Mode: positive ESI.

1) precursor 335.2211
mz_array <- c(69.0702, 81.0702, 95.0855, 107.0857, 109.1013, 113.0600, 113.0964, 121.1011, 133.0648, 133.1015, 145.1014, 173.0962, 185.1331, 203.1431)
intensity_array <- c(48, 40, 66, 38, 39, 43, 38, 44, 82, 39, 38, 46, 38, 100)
ann <- c("C5H9+", "C6H9+", "C7H11+", "C8H11+", "C8H13+", "C6H9O2+", "C7H13O+", "C9H13+", "C9H9O+", "C10H13+", "C11H13+", "C12H13O+", "C14H17+", "C14H19O+")
Identity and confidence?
Ion formula C20H31O4+; adduct and structure open. Estimated probability 0.99. Eluted at 4.5 min.

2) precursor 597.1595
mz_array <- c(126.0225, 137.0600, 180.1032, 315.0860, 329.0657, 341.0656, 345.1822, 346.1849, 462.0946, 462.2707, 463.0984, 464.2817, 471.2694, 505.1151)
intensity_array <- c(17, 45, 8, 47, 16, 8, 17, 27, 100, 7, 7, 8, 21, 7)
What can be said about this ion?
Unknown. Eluted at 4.5 min.

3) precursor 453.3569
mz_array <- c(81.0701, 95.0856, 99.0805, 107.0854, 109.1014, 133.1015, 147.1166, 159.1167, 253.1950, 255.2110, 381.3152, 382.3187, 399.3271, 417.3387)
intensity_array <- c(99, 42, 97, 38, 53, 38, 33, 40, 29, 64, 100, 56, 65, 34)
ann <- c(NA, "C7H11+", NA, "C8H11+", "C8H13+", "C10H13+", "C11H15+", "C12H15+", NA, NA, "C27H41O+ (H8O4 lost)", NA, "C27H43O2+ (3 H2O lost)", NA)
Which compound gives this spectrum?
[M+H]+ of C27H48O5. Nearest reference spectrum 5beta-Bufol, CC(CCCC(C)(O)CO)C1CCC2C3C(O)CC4CC(O)CCC4(C)C3CC(O)C12C; the fit is partial, so an isomer is as likely. Belongs to Steroids and steroid derivatives. Eluted at 4.5 min.

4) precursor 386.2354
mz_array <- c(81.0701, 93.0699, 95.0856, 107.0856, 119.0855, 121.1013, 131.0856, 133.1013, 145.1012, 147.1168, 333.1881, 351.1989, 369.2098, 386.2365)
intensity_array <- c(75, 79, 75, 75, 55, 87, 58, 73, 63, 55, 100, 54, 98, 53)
ann <- c("C6H9+", "C7H9+", "C7H11+", "C8H11+", "C9H11+", "C9H13+", "C10H11+", "C10H13+", "C11H13+", "C11H15+", "C20H29O2S+ (2 H2O + NH3 lost)", "C20H31O3S+ (H2O + NH3 lost)", "C20H33O4S+ (NH3 lost)", "C20H36NO4S+ precursor")
Identity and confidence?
Ion formula C20H36NO4S+; adduct and structure open. Estimated probability 0.92. Eluted at 4.5 min.

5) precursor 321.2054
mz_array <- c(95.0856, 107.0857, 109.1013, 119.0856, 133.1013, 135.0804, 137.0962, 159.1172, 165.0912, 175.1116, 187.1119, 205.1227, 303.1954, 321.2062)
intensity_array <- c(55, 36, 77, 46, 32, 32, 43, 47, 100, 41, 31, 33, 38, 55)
ann <- c("C7H11+", "C8H11+", "C8H13+", "C9H11+", "C10H13+", "C9H11O+", "C9H13O+", "C12H15+", NA, "C12H15O+", "C13H15O+", "C13H17O2+", "C19H27O3+ (H2O lost)", "C19H29O4+ precursor")
What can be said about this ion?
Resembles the [M+H-2H2O]+ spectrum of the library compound (CC1CCC2(CO)C(C(=O)O)=CCCC2C1(C)CCC(CO)CCO, m/z 319.2268); the precursor differs by +O -CH2. Ion formula C19H29O4+. The scaffold is a hypothesis. Eluted at 4.5 min.

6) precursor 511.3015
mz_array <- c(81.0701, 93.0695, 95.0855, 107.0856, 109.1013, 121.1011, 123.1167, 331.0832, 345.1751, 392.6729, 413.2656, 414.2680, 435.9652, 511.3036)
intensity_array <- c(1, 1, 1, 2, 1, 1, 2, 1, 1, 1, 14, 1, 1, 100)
ann <- c("C6H9+", "C7H9+", "C7H11+", "C8H11+", "C8H13+", "C9H13+", "C9H15+", NA, NA, NA, "C24H38NaO4+ (C5H6O2 lost)", NA, NA, "C29H44NaO6+ precursor")
What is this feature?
Likely formula C29H44O6 ([M+Na]+, ion C29H44NaO6+). Estimated probability 0.91. Eluted at 4.6 min.

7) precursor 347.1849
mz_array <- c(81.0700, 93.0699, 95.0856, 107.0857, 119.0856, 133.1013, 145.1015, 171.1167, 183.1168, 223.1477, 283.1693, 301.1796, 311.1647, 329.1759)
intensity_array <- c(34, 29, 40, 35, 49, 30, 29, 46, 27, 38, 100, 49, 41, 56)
ann <- c("C6H9+", "C7H9+", "C7H11+", "C8H11+", "C9H11+", "C10H13+", "C11H13+", "C13H15+", "C14H15+", "C17H19+", "C19H23O2+ (CH2O2 + H2O lost)", "C19H25O3+ (CH2O2 lost)", "C20H23O3+ (2 H2O lost)", "C20H25O4+ (H2O lost)")
What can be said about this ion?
Ion formula C20H27O5+; adduct and structure open. Estimated probability 1.00. Eluted at 4.6 min.

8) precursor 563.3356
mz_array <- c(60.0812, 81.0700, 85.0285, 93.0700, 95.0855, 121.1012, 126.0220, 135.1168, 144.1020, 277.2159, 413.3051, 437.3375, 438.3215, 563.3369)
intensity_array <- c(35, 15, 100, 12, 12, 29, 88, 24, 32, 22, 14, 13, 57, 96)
ann <- c("C3H10N+", "C6H9+", "C4H5O2+", "C7H9+", "C7H11+", "C9H13+", "C2H8NO3S+", "C10H15+", "C7H14NO2+", "C18H29O2+", NA, "C25H45N2O4+", "C25H44NO5+", "C27H51N2O8S+ precursor")
Identity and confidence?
Likely formula C27H50N2O8S ([M+H]+, ion C27H51N2O8S+). Estimated probability 0.95. Eluted at 4.6 min.
Chance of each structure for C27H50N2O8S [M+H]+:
  19% C[N+](C)(C)CC(CC(=O)[O-])OC(=O)CCCCCCCC=CCCCCCCCC(=O)NCCS(=O)(=O)O (in silico)
  81% other

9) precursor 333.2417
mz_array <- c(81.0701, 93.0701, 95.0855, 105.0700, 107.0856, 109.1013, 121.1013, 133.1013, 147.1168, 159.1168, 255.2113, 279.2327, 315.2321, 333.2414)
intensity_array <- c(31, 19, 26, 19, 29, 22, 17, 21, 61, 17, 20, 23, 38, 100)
ann <- c("C6H9+", "C7H9+", "C7H11+", "C8H9+", "C8H11+", "C8H13+", "C9H13+", "C10H13+", "C11H15+", "C12H15+", "C19H27+ (C2H6O3 lost)", "C18H31O2+ (C3H2O lost)", "C21H31O2+ (H2O lost)", "C21H33O3+ precursor")
Identity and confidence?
Likely formula C21H32O3 ([M+H]+, ion C21H33O3+). Estimated probability 0.83. Eluted at 4.6 min.
Chance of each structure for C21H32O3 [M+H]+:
  24% Alfaxalone, CC(=O)C1CCC2C3CCC4CC(O)CCC4(C)C3C(=O)CC12C
  6% CC(=O)C1CCC2C3CCC4CCC(O)CC4(C)C3C(=O)CC12C
  5% CC(=O)C1CCC2C3CCC4CCCC(O)C4(C)C3C(=O)CC12C
  5% CC(=O)C1CCC2C3CCC4CC(O)C(=O)CC4(C)C3CCC12C
  3% CC(=O)C1CCC2(C)C(CCC3C4CCC(=O)OC4(C)CCC32)C1 (in silico)
  57% other

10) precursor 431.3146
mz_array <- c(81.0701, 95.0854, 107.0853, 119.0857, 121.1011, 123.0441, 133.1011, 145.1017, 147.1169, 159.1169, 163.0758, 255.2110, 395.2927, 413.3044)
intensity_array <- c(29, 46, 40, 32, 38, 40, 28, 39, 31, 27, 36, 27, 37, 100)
ann <- c("C6H9+", "C7H11+", "C8H11+", "C9H11+", "C9H13+", "C7H7O2+", "C10H13+", "C11H13+", "C11H15+", "C12H15+", "C10H11O2+", "C19H27+", NA, "C27H41O3+ (H2O lost)")
Which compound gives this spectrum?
Ion formula C27H43O4+; adduct and structure open. Class: Steroids and steroid derivatives. Estimated probability 1.00. Eluted at 4.6 min.

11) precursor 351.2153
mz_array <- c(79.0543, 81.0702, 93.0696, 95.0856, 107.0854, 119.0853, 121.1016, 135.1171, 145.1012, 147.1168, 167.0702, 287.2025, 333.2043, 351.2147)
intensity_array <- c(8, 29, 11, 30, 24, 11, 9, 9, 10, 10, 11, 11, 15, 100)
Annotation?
No confident match or formula. Eluted at 4.6 min.

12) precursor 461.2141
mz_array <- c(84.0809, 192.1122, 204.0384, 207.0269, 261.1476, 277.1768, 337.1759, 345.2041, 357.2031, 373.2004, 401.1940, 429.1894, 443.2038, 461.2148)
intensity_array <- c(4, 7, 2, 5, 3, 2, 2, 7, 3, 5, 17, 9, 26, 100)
ann <- c("C5H10N+", "C8H12N6+•", NA, NA, NA, NA, NA, "C17H25N6O2+", NA, "C20H27N3O4+•", "C19H25N6O4+ (C2H4O2 lost)", "C20H25N6O5+ (CH4O lost)", "C21H27N6O5+ (H2O lost)", "C21H29N6O6+ precursor")
What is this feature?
Best formula C21H28N6O6 as [M+H]+; not identified further. Eluted at 4.7 min.

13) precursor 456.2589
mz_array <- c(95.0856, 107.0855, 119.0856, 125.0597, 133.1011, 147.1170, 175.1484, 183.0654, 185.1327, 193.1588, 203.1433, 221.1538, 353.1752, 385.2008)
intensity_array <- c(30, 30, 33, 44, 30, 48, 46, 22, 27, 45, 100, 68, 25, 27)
ann <- c("C7H11+", "C8H11+", "C9H11+", "C7H9O2+", "C10H13+", "C11H15+", "C13H19+", "C9H11O4+", "C14H17+", "C13H21O+", "C14H19O+", "C14H21O2+", "C22H25O4+", "C23H29O5+ (H9NO3 lost)")
Identity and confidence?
Likely formula C23H34O8 ([M+NH4]+, ion C23H38NO8+). Estimated probability 0.98. Eluted at 4.7 min.

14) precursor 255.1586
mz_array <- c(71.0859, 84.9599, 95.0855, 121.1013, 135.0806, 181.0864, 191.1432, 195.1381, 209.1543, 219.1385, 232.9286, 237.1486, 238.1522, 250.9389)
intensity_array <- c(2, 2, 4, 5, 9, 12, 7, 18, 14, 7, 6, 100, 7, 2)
ann <- c(NA, NA, NA, "C9H13+", "C9H11O+", "C10H13O3+ (C4H10O lost)", "C13H19O+ (CH2O2 + H2O lost)", "C12H19O2+ (C2H4O2 lost)", "C13H21O2+ (CH2O2 lost)", "C14H19O2+ (2 H2O lost)", NA, "C14H21O3+ (H2O lost)", NA, NA)
What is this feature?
Likely formula C14H22O4 ([M+H]+, ion C14H23O4+). Estimated probability 0.97. Eluted at 4.7 min.

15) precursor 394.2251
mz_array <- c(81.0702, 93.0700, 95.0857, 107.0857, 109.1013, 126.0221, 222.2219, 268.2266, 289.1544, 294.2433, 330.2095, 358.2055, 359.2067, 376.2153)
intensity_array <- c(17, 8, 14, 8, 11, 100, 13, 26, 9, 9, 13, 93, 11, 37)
ann <- c("C6H9+", "C7H9+", "C7H11+", "C8H11+", "C8H13+", "C2H8NO3S+", "C15H28N+", "C16H30NO2+", NA, "C18H32NO2+ (H4O4S lost)", "C17H32NO3S+ (CH2O2 + H2O lost)", "C18H32NO4S+ (2 H2O lost)", NA, "C18H34NO5S+ (H2O lost)")
Best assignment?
Likely formula C18H35NO6S ([M+H]+, ion C18H36NO6S+). Class: Fatty Acyls. Estimated probability 0.98. Eluted at 4.7 min.
Chance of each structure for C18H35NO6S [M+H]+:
  19% O=C(O)CCCCCCCCCCCCCCC(=O)NCCS(=O)(=O)O (in silico)
  81% other

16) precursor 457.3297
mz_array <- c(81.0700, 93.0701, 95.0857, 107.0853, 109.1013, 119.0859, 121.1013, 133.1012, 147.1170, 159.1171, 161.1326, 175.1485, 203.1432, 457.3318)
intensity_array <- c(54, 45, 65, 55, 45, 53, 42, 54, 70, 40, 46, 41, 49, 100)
ann <- c("C6H9+", "C7H9+", "C7H11+", "C8H11+", "C8H13+", "C9H11+", "C9H13+", "C10H13+", "C11H15+", "C12H15+", "C12H17+", "C13H19+", "C14H19O+", "C29H45O4+ precursor")
Which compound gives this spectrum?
Ion formula C29H45O4+; adduct and structure open. Estimated probability 1.00. Eluted at 4.7 min.

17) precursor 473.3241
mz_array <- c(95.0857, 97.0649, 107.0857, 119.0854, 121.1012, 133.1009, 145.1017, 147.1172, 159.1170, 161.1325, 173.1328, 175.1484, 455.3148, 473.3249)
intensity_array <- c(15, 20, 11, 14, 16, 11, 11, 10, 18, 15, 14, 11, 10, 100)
ann <- c("C7H11+", "C6H9O+", "C8H11+", "C9H11+", "C9H13+", "C10H13+", "C11H13+", "C11H15+", "C12H15+", "C12H17+", "C13H17+", "C13H19+", "C29H43O4+ (H2O lost)", "C29H45O5+ precursor")
Which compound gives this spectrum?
Ion formula C29H45O5+; adduct and structure open. Estimated probability 1.00. Eluted at 4.7 min.

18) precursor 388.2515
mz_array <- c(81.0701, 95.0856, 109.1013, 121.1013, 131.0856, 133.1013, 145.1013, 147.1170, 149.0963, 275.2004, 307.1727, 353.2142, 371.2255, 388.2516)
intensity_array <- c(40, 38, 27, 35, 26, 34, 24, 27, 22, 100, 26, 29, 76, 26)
ann <- c("C6H9+", "C7H11+", "C8H13+", "C9H13+", "C10H11+", "C10H13+", "C11H13+", "C11H15+", "C10H13O+", "C18H27O2+", "C18H27O2S+ (C2H11NO2 lost)", "C20H33O3S+ (H2O + NH3 lost)", "C20H35O4S+ (NH3 lost)", "C20H38NO4S+ precursor")
Identity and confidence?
Ion formula probably C20H38NO4S+. Estimated probability 0.79. Eluted at 4.8 min.

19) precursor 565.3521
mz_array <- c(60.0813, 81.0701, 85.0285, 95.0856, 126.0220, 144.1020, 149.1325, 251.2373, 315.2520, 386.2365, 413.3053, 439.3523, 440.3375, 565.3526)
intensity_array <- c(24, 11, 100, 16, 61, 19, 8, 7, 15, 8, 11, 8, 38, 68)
ann <- c("C3H10N+", "C6H9+", "C4H5O2+", "C7H11+", "C2H8NO3S+", "C7H14NO2+", "C11H17+", "C17H31O+", "C18H35O4+", "C20H36NO4S+", NA, "C25H47N2O4+", "C25H46NO5+", "C27H53N2O8S+ precursor")
What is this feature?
Likely formula C27H52N2O8S ([M+H]+, ion C27H53N2O8S+). Class: Fatty Acyls. Estimated probability 0.94. Eluted at 4.8 min.
Chance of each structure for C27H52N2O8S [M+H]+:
  22% C[N+](C)(C)CC(CC(=O)[O-])OC(=O)CCCCCCCCCCCCCCCCC(=O)NCCS(=O)(=O)O (in silico)
  78% other

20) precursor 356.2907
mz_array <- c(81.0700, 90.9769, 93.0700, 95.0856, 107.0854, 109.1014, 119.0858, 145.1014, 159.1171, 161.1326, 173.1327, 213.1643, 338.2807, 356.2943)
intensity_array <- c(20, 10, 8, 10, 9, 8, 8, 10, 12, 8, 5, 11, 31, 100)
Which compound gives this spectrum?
No annotation. Eluted at 4.8 min.
